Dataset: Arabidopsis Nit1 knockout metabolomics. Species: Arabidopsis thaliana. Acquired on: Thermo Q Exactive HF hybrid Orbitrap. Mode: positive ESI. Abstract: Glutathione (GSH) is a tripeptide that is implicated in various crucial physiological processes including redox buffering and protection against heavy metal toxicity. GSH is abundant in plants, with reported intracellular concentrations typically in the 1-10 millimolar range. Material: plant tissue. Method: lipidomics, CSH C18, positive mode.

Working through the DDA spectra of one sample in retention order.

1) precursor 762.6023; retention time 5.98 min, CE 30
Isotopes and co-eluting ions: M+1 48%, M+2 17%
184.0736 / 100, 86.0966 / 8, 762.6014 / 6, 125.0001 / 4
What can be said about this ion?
Lipid PC 34:0 (C42H84NO8P, [M+H]+); chains and positions are not fixed.
Assigned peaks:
86.0966 C5H12N+
125.0001 C2H6O4P+
184.0736 C5H15NO4P+
762.6014 C42H85NO8P+ (precursor)

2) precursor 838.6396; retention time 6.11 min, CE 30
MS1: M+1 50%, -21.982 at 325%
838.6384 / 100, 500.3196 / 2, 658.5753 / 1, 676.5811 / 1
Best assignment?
Likely formula C46H89NO10 ([M+Na]+, ion C46H89NNaO10+). Class: Sphingolipids.
Assigned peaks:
500.3196 C24H47NNaO8+
658.5753 C40H77NNaO4+ (loss of C6H12O6)
838.6384 C46H89NNaO10+ (precursor)

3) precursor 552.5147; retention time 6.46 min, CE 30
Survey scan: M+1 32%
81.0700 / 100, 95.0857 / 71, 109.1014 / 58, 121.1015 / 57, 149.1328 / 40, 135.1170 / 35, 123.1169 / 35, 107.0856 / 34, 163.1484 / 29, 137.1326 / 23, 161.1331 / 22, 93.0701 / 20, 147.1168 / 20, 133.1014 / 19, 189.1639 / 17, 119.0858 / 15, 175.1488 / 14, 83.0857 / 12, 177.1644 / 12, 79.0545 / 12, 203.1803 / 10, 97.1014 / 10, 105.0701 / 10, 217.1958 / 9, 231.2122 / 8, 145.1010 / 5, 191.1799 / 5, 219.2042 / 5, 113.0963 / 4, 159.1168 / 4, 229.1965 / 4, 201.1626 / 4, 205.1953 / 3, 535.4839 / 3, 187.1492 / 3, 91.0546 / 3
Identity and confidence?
The ion is C38H66NO+. Class: Prenol lipids.
Assigned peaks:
79.0545 C6H7+
81.0700 C6H9+
83.0857 C6H11+
93.0701 C7H9+
95.0857 C7H11+
97.1014 C7H13+
105.0701 C8H9+
107.0856 C8H11+
109.1014 C8H13+
113.0963 C7H13O+
119.0858 C9H11+
121.1015 C9H13+
123.1169 C9H15+
133.1014 C10H13+
135.1170 C10H15+
137.1326 C10H17+
145.1010 C11H13+
147.1168 C11H15+
149.1328 C11H17+
159.1168 C12H15+
161.1331 C12H17+
163.1484 C12H19+
175.1488 C13H19+
177.1644 C13H21+
189.1639 C14H21+
191.1799 C14H23+
203.1803 C15H23+
217.1958 C16H25+

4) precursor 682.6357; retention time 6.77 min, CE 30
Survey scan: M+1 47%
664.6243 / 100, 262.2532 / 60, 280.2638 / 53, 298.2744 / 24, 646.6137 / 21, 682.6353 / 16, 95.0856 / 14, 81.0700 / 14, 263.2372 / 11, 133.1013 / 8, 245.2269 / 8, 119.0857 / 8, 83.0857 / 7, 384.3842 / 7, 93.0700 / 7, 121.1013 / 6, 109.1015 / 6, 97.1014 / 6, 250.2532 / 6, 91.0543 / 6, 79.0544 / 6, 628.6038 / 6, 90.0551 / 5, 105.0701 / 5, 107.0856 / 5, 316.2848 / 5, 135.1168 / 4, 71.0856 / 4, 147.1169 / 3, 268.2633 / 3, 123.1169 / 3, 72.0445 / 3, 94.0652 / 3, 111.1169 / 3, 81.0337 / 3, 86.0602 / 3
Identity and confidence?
The ion is C42H84NO5+.
Assigned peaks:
79.0544 C6H7+
81.0700 C6H9+
83.0857 C6H11+
90.0551 C3H8NO2+
91.0543 C7H7+
93.0700 C7H9+
95.0856 C7H11+
97.1014 C7H13+
105.0701 C8H9+
107.0856 C8H11+
109.1015 C8H13+
119.0857 C9H11+
121.1013 C9H13+
133.1013 C10H13+
135.1168 C10H15+
245.2269 C18H29+
250.2532 C17H32N+
262.2532 C18H32N+
263.2372 C18H31O+
280.2638 C18H34NO+
298.2744 C18H36NO2+
316.2848 C18H38NO3+
384.3842 C24H50NO2+
628.6038 C42H78NO2+ (loss of 3 H2O)
646.6137 C42H80NO3+ (loss of 2 H2O)
664.6243 C42H82NO4+ (loss of H2O)
682.6353 C42H84NO5+ (precursor)

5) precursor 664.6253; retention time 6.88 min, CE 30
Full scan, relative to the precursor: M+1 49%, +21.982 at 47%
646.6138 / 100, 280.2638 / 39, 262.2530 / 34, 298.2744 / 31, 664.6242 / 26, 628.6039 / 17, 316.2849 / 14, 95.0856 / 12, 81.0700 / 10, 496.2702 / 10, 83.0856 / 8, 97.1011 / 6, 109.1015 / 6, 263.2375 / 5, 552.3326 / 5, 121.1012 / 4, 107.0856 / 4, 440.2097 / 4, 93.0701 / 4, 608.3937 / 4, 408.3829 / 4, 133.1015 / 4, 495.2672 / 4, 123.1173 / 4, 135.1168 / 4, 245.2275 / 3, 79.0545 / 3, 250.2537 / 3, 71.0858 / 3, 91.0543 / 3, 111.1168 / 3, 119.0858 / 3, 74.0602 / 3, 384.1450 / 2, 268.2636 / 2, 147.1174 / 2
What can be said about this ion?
The ion is C42H82NO4+. Class: Sphingolipids.
Assigned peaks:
81.0700 C6H9+
83.0856 C6H11+
93.0701 C7H9+
95.0856 C7H11+
97.1011 C7H13+
107.0856 C8H11+
109.1015 C8H13+
121.1012 C9H13+
262.2530 C18H32N+
263.2375 C18H31O+
280.2638 C18H34NO+
298.2744 C18H36NO2+
316.2849 C18H38NO3+
628.6039 C42H78NO2+ (loss of 2 H2O)
646.6138 C42H80NO3+ (loss of H2O)
664.6242 C42H82NO4+ (precursor)

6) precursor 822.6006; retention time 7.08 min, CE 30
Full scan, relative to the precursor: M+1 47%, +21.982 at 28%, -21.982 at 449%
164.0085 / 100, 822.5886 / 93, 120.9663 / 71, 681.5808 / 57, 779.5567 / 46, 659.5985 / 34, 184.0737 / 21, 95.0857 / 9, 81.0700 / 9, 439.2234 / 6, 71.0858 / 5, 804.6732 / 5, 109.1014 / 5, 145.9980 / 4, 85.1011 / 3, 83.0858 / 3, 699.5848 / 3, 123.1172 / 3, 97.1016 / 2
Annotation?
The ion is C45H86NNaO8P+. Class: Glycerophospholipids.
Assigned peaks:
71.0858 C5H11+
81.0700 C6H9+
95.0857 C7H11+
109.1014 C8H13+
145.9980 C2H6NNaO3P+
164.0085 C2H8NNaO4P+
439.2234 C21H37NaO6P+
659.5985 C43H79O4+ (loss of C2H7NNaO4P)
779.5567 C43H81NaO8P+ (loss of C2H5N)

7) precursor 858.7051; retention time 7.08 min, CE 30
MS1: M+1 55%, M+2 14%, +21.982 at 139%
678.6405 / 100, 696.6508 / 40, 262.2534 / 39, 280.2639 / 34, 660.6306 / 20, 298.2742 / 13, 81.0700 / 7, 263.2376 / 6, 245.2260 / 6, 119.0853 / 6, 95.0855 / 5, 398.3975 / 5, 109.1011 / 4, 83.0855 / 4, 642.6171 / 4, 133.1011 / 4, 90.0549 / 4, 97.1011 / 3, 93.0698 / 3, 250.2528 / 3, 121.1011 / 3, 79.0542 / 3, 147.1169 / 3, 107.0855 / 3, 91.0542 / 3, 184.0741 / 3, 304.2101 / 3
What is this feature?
Likely formula C49H95NO10 ([M+H]+, ion C49H96NO10+). Class: Sphingolipids.
Assigned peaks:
81.0700 C6H9+
83.0855 C6H11+
95.0855 C7H11+
109.1011 C8H13+
119.0853 C9H11+
245.2260 C18H29+
262.2534 C18H32N+
263.2376 C18H31O+
280.2639 C18H34NO+
298.2742 C18H36NO2+
660.6306 C43H82NO3+ (loss of C6H14O7)
678.6405 C43H84NO4+ (loss of C6H12O6)
696.6508 C43H86NO5+ (loss of C6H10O5)

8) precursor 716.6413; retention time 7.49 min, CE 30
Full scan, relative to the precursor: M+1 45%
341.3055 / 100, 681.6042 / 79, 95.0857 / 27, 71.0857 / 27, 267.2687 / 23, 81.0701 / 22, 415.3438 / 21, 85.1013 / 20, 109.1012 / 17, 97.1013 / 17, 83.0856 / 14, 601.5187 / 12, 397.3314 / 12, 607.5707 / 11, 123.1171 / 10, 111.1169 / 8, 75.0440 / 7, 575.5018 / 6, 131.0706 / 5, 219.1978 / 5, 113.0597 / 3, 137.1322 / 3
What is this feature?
Best ion formula, uncertain: C42H86NO7+.
Assigned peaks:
71.0857 C5H11+
75.0440 C3H7O2+
81.0701 C6H9+
83.0856 C6H11+
85.1013 C6H13+
95.0857 C7H11+
97.1013 C7H13+
109.1012 C8H13+
111.1169 C8H15+
123.1171 C9H15+
131.0706 C6H11O3+
267.2687 C18H35O+
341.3055 C21H41O3+
681.6042 C42H81O6+ (loss of H2O + NH3)

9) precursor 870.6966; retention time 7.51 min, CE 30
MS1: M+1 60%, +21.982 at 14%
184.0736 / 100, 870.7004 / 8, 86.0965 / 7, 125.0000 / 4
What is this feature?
Likely formula C50H96NO8P ([M+H]+, ion C50H97NO8P+). Class: Glycerophospholipids.
Assigned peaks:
86.0965 C5H12N+
184.0736 C5H15NO4P+
870.7004 C50H97NO8P+ (precursor)

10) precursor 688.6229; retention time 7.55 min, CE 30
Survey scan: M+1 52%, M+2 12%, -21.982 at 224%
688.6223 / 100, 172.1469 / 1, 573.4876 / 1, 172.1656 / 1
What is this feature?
Lipid Cer 42:1;O3 (C42H83NO4, [M+Na]+); chains and positions are not fixed. This ion alone may not settle the call.
Assigned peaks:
573.4876 C35H66NaO4+ (loss of C7H17N)
688.6223 C42H83NNaO4+ (precursor)

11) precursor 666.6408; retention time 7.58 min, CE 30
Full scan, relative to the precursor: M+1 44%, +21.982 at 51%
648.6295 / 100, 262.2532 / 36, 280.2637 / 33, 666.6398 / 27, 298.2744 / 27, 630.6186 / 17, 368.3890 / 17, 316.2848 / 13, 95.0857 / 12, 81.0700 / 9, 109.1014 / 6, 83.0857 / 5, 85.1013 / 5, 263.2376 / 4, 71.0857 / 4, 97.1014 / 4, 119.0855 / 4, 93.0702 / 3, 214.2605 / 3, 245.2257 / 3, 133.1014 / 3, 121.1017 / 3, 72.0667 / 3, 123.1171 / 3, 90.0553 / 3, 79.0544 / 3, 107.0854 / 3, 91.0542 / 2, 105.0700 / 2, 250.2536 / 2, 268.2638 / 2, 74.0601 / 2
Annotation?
The ion is C42H84NO4+. Class: Sphingolipids.
Assigned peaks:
71.0857 C5H11+
81.0700 C6H9+
83.0857 C6H11+
85.1013 C6H13+
95.0857 C7H11+
97.1014 C7H13+
109.1014 C8H13+
262.2532 C18H32N+
263.2376 C18H31O+
280.2637 C18H34NO+
298.2744 C18H36NO2+
316.2848 C18H38NO3+
368.3890 C24H50NO+
630.6186 C42H80NO2+ (loss of 2 H2O)
648.6295 C42H82NO3+ (loss of H2O)
666.6398 C42H84NO4+ (precursor)

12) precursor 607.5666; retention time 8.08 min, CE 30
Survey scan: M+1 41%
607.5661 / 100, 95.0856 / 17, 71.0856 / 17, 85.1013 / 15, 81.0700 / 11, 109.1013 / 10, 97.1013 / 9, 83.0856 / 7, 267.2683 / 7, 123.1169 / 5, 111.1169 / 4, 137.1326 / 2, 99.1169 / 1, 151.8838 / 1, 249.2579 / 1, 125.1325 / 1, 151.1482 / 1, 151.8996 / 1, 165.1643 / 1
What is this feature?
The ion is C39H75O4+. Class: Glycerolipids.
Assigned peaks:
71.0856 C5H11+
81.0700 C6H9+
83.0856 C6H11+
85.1013 C6H13+
95.0856 C7H11+
97.1013 C7H13+
99.1169 C7H15+
109.1013 C8H13+
111.1169 C8H15+
123.1169 C9H15+
125.1325 C9H17+
137.1326 C10H17+
151.1482 C11H19+
249.2579 C18H33+
267.2683 C18H35O+
607.5661 C39H75O4+ (precursor)

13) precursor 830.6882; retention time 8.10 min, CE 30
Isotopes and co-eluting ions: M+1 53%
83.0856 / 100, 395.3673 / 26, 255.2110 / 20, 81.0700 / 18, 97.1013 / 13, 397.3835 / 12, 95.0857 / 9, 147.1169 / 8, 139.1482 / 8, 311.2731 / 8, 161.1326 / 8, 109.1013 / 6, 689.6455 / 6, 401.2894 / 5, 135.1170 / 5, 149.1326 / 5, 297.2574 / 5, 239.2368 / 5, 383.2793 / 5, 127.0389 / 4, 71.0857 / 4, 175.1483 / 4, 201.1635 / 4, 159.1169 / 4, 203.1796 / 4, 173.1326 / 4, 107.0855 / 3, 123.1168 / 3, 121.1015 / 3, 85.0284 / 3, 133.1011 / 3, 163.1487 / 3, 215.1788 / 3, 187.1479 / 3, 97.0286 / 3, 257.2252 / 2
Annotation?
16:0-Glc-Stigmasterol, CCCCCCCCCCCCCCCC(=O)OCC1OC(OC2CCC3(C)C(=CCC4C3CCC3(C)C(C(C)C=CC(CC)C(C)C)CCC43)C2)C(O)C(O)C1O or a close isomer (C51H88O7, [M+NH4]+). Class: Steroids and steroid derivatives.
Assigned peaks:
71.0857 C5H11+
81.0700 C6H9+
83.0856 C6H11+
95.0857 C7H11+
97.1013 C7H13+
109.1013 C8H13+
127.0389 C6H7O3+
135.1170 C10H15+
139.1482 C10H19+
147.1169 C11H15+
149.1326 C11H17+
161.1326 C12H17+
239.2368 C16H31O+
255.2110 C19H27+
297.2574 C22H33+
311.2731 C23H35+
383.2793 C22H39O5+
395.3673 C29H47+
397.3835 C29H49+
401.2894 C22H41O6+
689.6455 C45H85O4+ (loss of C6H7NO3)
Ranked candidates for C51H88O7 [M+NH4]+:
16:0-Glc-Stigmasterol, CCCCCCCCCCCCCCCC(=O)OCC1OC(OC2CCC3(C)C(=CCC4C3CCC3(C)C(C(C)C=CC(CC)C(C)C)CCC43)C2)C(O)C(O)C1O, p=0.49
CCCCCCCCCCCCCCCCC(=O)OCC1OC(OC2CCC3(C)C(=CCC4C3CCC3(C)C(C(C)C=CC(C)C(C)C)CCC43)C2)C(O)C(O)C1O, p=0.07
none of these, p=0.44

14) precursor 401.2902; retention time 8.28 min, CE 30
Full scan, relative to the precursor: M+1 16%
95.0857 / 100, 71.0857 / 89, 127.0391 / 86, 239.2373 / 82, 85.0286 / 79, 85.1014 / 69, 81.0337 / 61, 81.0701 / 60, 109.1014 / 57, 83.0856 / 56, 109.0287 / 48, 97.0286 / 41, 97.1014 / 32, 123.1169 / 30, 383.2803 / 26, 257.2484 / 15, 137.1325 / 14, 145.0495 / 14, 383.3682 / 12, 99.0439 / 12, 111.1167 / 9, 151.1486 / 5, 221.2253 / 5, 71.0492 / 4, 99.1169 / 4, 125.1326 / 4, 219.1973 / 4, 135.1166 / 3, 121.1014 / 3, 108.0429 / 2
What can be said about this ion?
The ion is C22H41O6+.
Assigned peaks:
71.0492 C4H7O+
71.0857 C5H11+
81.0337 C5H5O+
81.0701 C6H9+
83.0856 C6H11+
85.0286 C4H5O2+
85.1014 C6H13+
95.0857 C7H11+
97.0286 C5H5O2+
97.1014 C7H13+
99.0439 C5H7O2+
109.0287 C6H5O2+
109.1014 C8H13+
111.1167 C8H15+
123.1169 C9H15+
127.0391 C6H7O3+
137.1325 C10H17+
145.0495 C6H9O4+
151.1486 C11H19+
239.2373 C16H31O+ (loss of C6H10O5)
257.2484 C16H33O2+ (loss of C6H8O4)
383.2803 C22H39O5+ (loss of H2O)

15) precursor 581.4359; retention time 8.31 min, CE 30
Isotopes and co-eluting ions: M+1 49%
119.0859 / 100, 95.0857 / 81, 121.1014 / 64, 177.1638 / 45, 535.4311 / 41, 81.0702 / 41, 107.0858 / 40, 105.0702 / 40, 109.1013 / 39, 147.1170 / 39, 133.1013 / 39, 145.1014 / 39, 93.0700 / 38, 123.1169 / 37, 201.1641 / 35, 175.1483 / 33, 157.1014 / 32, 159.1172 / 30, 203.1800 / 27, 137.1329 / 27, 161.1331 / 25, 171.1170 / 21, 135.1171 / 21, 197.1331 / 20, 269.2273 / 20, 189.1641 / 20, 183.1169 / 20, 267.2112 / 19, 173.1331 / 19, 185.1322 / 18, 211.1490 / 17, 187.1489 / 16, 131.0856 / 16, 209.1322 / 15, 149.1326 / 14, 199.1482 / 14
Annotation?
Best ion formula, uncertain: C41H57O2+.
Assigned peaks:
81.0702 C6H9+
93.0700 C7H9+
95.0857 C7H11+
105.0702 C8H9+
107.0858 C8H11+
109.1013 C8H13+
119.0859 C9H11+
121.1014 C9H13+
123.1169 C9H15+
131.0856 C10H11+
133.1013 C10H13+
135.1171 C10H15+
137.1329 C10H17+
145.1014 C11H13+
147.1170 C11H15+
149.1326 C11H17+
157.1014 C12H13+
159.1172 C12H15+
161.1331 C12H17+
171.1170 C13H15+
173.1331 C13H17+
175.1483 C13H19+
177.1638 C13H21+
183.1169 C14H15+
185.1322 C14H17+
187.1489 C14H19+
189.1641 C14H21+
197.1331 C15H17+
199.1482 C15H19+
201.1641 C15H21+
203.1800 C15H23+
209.1322 C16H17+
211.1490 C16H19+
267.2112 C20H27+
269.2273 C20H29+
535.4311 C40H55+ (loss of CH2O2)

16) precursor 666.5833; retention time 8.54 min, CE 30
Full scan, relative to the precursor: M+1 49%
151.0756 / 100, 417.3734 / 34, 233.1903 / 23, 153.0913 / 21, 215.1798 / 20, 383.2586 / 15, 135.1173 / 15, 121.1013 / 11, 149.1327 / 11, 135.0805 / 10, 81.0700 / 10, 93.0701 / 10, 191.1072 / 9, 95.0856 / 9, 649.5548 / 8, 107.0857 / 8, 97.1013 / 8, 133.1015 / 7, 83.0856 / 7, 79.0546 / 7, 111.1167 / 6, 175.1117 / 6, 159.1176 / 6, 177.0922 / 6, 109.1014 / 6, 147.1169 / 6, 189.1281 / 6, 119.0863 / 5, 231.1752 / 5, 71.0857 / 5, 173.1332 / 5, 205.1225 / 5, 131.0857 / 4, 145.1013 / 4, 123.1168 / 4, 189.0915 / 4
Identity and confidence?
Likely formula C44H72O3 ([M+NH4]+, ion C44H76NO3+).
Assigned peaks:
71.0857 C5H11+
79.0546 C6H7+
81.0700 C6H9+
83.0856 C6H11+
93.0701 C7H9+
95.0856 C7H11+
97.1013 C7H13+
107.0857 C8H11+
109.1014 C8H13+
111.1167 C8H15+
119.0863 C9H11+
121.1013 C9H13+
131.0857 C10H11+
133.1015 C10H13+
135.0805 C9H11O+
135.1173 C10H15+
145.1013 C11H13+
147.1169 C11H15+
149.1327 C11H17+
151.0756 C9H11O2+
153.0913 C9H13O2+
159.1176 C12H15+
173.1332 C13H17+
175.1117 C12H15O+
177.0922 C11H13O2+
189.1281 C13H17O+
191.1072 C12H15O2+
205.1225 C13H17O2+
215.1798 C16H23+
231.1752 C16H23O+
233.1903 C16H25O+
383.2586 C25H35O3+
417.3734 C28H49O2+
649.5548 C44H73O3+ (loss of NH3)
Ranked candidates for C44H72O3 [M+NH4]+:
CCC=CCC=CCC=CCCCCCC(=O)Oc1cc2c(c(C)c1C)OC(C)(CCCC(C)CCCC(C)CCCC(C)C)CC2 (in silico), p=0.17
none of these, p=0.83

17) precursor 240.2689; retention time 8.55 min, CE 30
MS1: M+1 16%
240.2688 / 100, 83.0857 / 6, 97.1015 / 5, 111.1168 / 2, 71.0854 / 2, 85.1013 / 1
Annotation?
The ion is C16H34N+.
Assigned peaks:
71.0854 C5H11+ (loss of C11H23N)
83.0857 C6H11+ (loss of C10H23N)
85.1013 C6H13+ (loss of C10H21N)
97.1015 C7H13+ (loss of C9H21N)
111.1168 C8H15+ (loss of C8H19N)
240.2688 C16H34N+ (precursor)

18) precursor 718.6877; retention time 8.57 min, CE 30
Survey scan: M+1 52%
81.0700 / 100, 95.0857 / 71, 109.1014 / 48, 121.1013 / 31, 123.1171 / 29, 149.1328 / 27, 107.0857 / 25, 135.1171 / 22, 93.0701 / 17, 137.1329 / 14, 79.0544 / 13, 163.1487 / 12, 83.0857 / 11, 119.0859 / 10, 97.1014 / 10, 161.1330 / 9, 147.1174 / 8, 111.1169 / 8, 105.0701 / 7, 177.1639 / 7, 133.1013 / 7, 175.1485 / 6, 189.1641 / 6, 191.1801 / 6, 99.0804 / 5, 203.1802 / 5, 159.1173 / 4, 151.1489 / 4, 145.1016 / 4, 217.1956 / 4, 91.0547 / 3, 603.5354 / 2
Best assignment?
C50H88NO+ fits the precursor and fragments; [M+NH4]+ of C50H84O. Structure not assigned.
Assigned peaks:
79.0544 C6H7+
81.0700 C6H9+
83.0857 C6H11+
93.0701 C7H9+
95.0857 C7H11+
97.1014 C7H13+
99.0804 C6H11O+
105.0701 C8H9+
107.0857 C8H11+
109.1014 C8H13+
111.1169 C8H15+
119.0859 C9H11+
121.1013 C9H13+
123.1171 C9H15+
133.1013 C10H13+
135.1171 C10H15+
137.1329 C10H17+
147.1174 C11H15+
149.1328 C11H17+
159.1173 C12H15+
161.1330 C12H17+
163.1487 C12H19+
175.1485 C13H19+
177.1639 C13H21+
189.1641 C14H21+
191.1801 C14H23+
203.1802 C15H23+
